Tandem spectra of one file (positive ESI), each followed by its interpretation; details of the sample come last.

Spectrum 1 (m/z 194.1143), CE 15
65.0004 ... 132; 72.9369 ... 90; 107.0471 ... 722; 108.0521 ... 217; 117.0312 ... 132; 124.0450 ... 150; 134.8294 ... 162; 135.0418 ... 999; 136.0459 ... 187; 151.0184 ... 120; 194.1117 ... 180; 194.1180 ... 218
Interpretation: Ion formula C11H16NO2+; adduct and structure open. RT = 7.7 min.
Peaks: 194.1180 C11H16NO2+ precursor; 135.0418 C8H7O2+; 117.0312 C8H5O+; 107.0471 C7H7O+; 65.0004 C4HO+

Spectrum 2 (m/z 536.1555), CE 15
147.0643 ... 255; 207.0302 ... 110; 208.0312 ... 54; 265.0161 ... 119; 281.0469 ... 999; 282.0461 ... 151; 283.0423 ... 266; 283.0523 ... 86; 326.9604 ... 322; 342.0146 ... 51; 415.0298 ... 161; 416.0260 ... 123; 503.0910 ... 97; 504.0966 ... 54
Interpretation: Precursor ion composition C18H27ClN7O10+; no structure assigned. RT = 18.7 min.
Peaks: 326.9604 C6H4ClN4O10+

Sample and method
Instrument: Waters SYNAPT G2-S
